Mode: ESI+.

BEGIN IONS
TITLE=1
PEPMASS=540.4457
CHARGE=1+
85.1017 17 C6H13+
89.0602 100
97.1015 8 C7H13+
133.0859 59
177.1122 19
327.2007 8 C14H31O8+
413.3233 16
414.3266 16
415.3295 12
523.4211 11 C28H59O8+ loss of NH3
END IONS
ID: C28H62NO8+; most likely C28H58O8 as [M+NH4]+. No structure assigned. Estimated probability 0.94. Retention time: 363 s.
Candidates for C28H58O8 [M+NH4]+, with the chance of each: CCCCCCCCCCCCCCOCCOCCOCCOCCOCCOCCOCCO: 0.52; something else: 0.48

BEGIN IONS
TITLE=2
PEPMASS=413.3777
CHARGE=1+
81.0705 32 C6H9+
95.0859 50 C7H11+
145.1011 30 C11H13+
147.1169 32 C11H15+
159.1166 81 C12H15+
161.1323 49 C12H17+
173.1324 31 C13H17+
395.3668 100 C29H47+ loss of H2O
396.3701 36
413.3771 65 C29H49O+ precursor
END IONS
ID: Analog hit: 7alpha-Hydroxycholesterol | CC(C)CCCC(C)C1CCC2C3C(O)C=C4CC(O)CCC4(C)C3CCC12C | [M+H-H2O]+ | delta +28.0313 | +C2H4. Ion formula C29H49O+. Retention time: 380 s.

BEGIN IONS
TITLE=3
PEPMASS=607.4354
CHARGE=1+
81.0705 21 C6H9+
93.0703 16 C7H9+
95.0860 27 C7H11+
105.0702 16 C8H9+
107.0858 26 C8H11+
109.1015 27 C8H13+
119.0857 18 C9H11+
121.1014 18
589.4248 25 C39H57O4+ loss of H2O
607.4366 100 C39H59O5+ precursor
END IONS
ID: Best ion formula, uncertain: C39H59O5+. This ion alone may not settle the call. Estimated probability 0.56. Retention time: 343 s.

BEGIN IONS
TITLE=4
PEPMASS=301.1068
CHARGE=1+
95.0860 11 C7H11+
130.1227 9
137.0597 100 C8H9O2+
181.0646 16 C13H9O+
213.0907 13 C14H13O2+ loss of C3H4O3
226.0621 11 C14H10O3+•
241.0856 21 C15H13O3+ loss of C2H4O2
261.1096 9
284.2218 9
301.1067 86 C17H17O5+ precursor
END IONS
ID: Best ion formula, uncertain: C17H17O5+. Estimated probability 0.80. Retention time: 232 s.
Candidates for C17H16O5 [M+H]+, with the chance of each: 2,3-bis(4-hydroxy-3-methoxyphenyl)prop-2-enal, COc1cc(C=C(C=O)c2ccc(O)c(OC)c2)ccc1O: 0.08; COc1cc(C=Cc2cc(C=O)c(O)c(OC)c2)ccc1O: 0.04; something else: 0.88

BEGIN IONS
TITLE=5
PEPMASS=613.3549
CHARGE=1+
95.0860 23 C7H11+
97.1016 30 C7H13+
107.0858 24 C8H11+
125.0962 49
135.1168 20 C10H15+
163.1117 33 C11H15O+
189.1120 38 C9H17O4+
227.1275 100 C12H19O4+
369.2268 29 C20H33O6+
387.2375 22 C20H35O7+
END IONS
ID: C32H53O11+; most likely C32H52O11 as [M+H]+. No structure assigned. Estimated probability 0.92. Retention time: 303 s.

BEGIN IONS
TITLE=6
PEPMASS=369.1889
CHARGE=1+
85.0288 10 C4H5O2+
95.0860 23 C7H11+
123.0805 13
149.0960 28
163.1114 10 C11H15O+
189.1272 38 C13H17O+
191.1430 9 C13H19O+
207.1376 35 C13H19O2+
351.1834 11
369.1934 100 C19H29O7+ precursor
END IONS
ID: Best ion formula, uncertain: C19H29O7+. This ion alone may not settle the call. Estimated probability 0.72. Retention time: 119 s.

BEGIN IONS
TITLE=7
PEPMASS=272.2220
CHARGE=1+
81.0705 24 C6H9+
95.0859 33 C7H11+
99.0445 100 C5H7O2+
107.0859 28 C8H11+
123.0806 37
140.1069 25
141.0910 25 C8H13O2+
149.0597 50
169.0862 57
255.1220 50
END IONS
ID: The ion is C15H30NO3+. Estimated probability 0.99. Retention time: 185 s.

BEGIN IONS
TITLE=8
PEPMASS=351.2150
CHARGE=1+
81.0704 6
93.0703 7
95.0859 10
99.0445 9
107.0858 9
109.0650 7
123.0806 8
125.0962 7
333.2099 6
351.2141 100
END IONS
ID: Not annotated. Retention time: 239 s.

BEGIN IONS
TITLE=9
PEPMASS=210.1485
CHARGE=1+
94.0656 17 C6H8N+
99.0445 7 C5H7O2+
105.0338 7 C7H5O+
108.0812 8 C7H10N+
133.1012 5
140.0705 13 C7H10NO2+ loss of C5H10
149.0597 12
164.1433 56 C11H18N+ loss of CH2O2
165.1469 7
210.1487 100 C12H20NO2+ precursor
END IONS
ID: The ion is C12H20NO2+. Estimated probability 1.00. Retention time: 290 s.

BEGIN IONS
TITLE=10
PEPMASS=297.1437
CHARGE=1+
105.0702 6 C8H9+
107.0494 50 C7H7O+
109.0650 9 C7H9O+
123.0805 6
133.0648 100 C9H9O+
134.0681 11
154.1224 5 C9H16NO+
172.1330 6 C9H18NO2+
177.0909 5 C11H13O2+
191.1064 8 C12H15O2+
END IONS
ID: Formula only (level 4): C14H20N2O5, [M+H]+. Retention time: 205 s.

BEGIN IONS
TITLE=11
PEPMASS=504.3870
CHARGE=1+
81.0704 42 C6H9+
83.0861 49 C6H11+
95.0859 47 C7H11+
175.0966 47 C8H15O4+
213.1119 100 C11H17O4+
231.1262 48 C14H17NO2+•
313.2733 78 C19H37O3+
403.2033 53
418.9947 74
469.3523 86 C27H49O6+ loss of H2O + NH3
END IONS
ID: The ion is C27H54NO7+. Estimated probability 0.99. Retention time: 351 s.

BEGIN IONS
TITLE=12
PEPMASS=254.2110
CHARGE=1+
81.0704 16 C6H9+
83.0860 13 C6H11+
95.0859 81 C7H11+
111.0443 16 C6H7O2+
112.1123 13 C7H14N+
130.1226 14 C7H16NO+
140.1069 58 C8H14NO+
224.2007 26 C14H26NO+ loss of CH2O
236.2005 48 C15H26NO+ loss of H2O
254.2112 100 C15H28NO2+ precursor
END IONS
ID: The ion is C15H28NO2+. Estimated probability 0.93. Retention time: 320 s.

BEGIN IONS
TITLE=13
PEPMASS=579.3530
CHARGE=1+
107.0858 4 C8H11+
109.0652 4 C7H9O+
123.0803 5
125.0962 7
167.0698 5 C9H11O3+
379.2144 4
437.2526 4 C24H37O7+
463.2675 9 C26H39O7+
521.3089 5 C29H45O8+ loss of C3H6O
579.3517 100 C32H51O9+ precursor
END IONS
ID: Best ion formula, uncertain: C32H51O9+. Estimated probability 0.64. Retention time: 237 s.

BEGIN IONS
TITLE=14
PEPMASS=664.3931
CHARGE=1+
93.0704 34 C7H9+
95.0861 39 C7H11+
97.1016 46 C7H13+
107.0858 43 C8H11+
109.1015 33 C8H13+
123.0807 29
125.0962 84
184.0733 100 C5H15NO4P+
189.1123 61 C9H17O4+
227.1274 97 C12H19O4+
END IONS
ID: Lipid: PC 28:7 (C36H58NO8P, [M+H]+). Only the total of carbons and double bonds is known. Retention time: 291 s.

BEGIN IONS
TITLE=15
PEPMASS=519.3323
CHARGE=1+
81.0704 5 C6H9+
93.0703 5 C7H9+
95.0860 5 C7H11+
107.0859 7 C8H11+
109.0651 4 C7H9O+
109.1016 5 C8H13+
121.1013 4
125.0962 8
184.0734 8 C9H12O4+•
519.3326 100 C30H47O7+ precursor
END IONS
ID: Level 4: C30H46O7 | [M+H]+. Retention time: 295 s.

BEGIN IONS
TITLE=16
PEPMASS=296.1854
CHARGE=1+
96.0811 10 C6H10N+
124.0758 22 C7H10NO+
125.0835 12
126.0915 27 C7H12NO+
198.1123 8 C10H16NO3+ loss of C6H10O
211.0751 11
237.0906 10
278.1744 12 C16H24NO3+ loss of H2O
279.1363 8
296.1852 100 C16H26NO4+ precursor
END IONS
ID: The ion is C16H26NO4+. Estimated probability 0.98. Retention time: 146 s.

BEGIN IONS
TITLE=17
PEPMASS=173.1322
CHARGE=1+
93.0703 15 C7H9+ loss of C6H8
95.0860 74 C7H11+ loss of C6H6
105.0702 14 C8H9+ loss of C5H8
109.1016 20 C8H13+ loss of C5H4
113.0964 23
119.0857 33 C9H11+ loss of C4H6
131.0856 40 C10H11+ loss of C3H6
133.1012 34
145.1013 21 C11H13+ loss of C2H4
173.1324 100 C13H17+ precursor
END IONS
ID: The ion is C13H17+. Estimated probability 0.99. Retention time: 156 s.

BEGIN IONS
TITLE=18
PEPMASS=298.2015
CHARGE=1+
99.0808 13 C6H11O+
107.0495 36 C7H7O+
109.0651 29 C7H9O+
111.0808 20 C7H11O+
125.0962 14
133.0648 57 C9H9O+
134.0682 20
154.1225 15 C9H16NO+
172.1331 23 C9H18NO2+
298.2011 100 C16H28NO4+ precursor
END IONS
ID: The ion is C16H28NO4+. Estimated probability 1.00. Retention time: 206 s.

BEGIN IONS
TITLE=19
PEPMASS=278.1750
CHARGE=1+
95.0860 4 C7H11+
109.0651 5 C7H9O+
120.0811 13 C8H10N+
211.0753 10
214.1588 8 C15H20N+ loss of CH2O2 + H2O
225.0908 10
232.1694 100 C15H22NO+ loss of CH2O2
233.1727 20
237.0908 9
278.1747 17 C16H24NO3+ precursor
END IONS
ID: C16H24NO3+; most likely C16H23NO3 as [M+H]+. No structure assigned. Likely class: Carboxylic acids and derivatives. Estimated probability 0.98. Retention time: 184 s.

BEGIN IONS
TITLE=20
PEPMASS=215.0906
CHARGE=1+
90.9482 15
95.0496 17 C6H7O+
99.0445 100 C5H7O2+
100.1125 14
109.0652 18 C7H9O+
116.0708 14
133.9908 15
137.0598 13 C8H9O2+ loss of C2H6O3
158.0964 22
215.0892 20 C10H15O5+ precursor
END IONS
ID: The ion is C10H15O5+. This ion alone may not settle the call. Estimated probability 0.93. Retention time: 32 s.

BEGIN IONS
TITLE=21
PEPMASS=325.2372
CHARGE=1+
93.0703 100 C7H9+
95.0860 66 C7H11+
98.9846 83
107.0858 81 C8H11+
127.1118 64 C8H15O+
135.0804 82
147.1167 93 C11H15+
153.0909 99
207.1379 66 C13H19O2+
289.2152 85 C19H29O2+ loss of 2 H2O
END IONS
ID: C19H33O4+; most likely C19H32O4 as [M+H]+. No structure assigned. Estimated probability 0.90. Retention time: 280 s.

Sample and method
Listed for the study as a whole: Homo sapiens, environmental samples
Mass spectrometer: Orbitrap (Q-Exactive)
Study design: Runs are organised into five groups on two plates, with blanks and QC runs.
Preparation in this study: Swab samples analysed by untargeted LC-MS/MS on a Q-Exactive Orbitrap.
Material: swab
Repository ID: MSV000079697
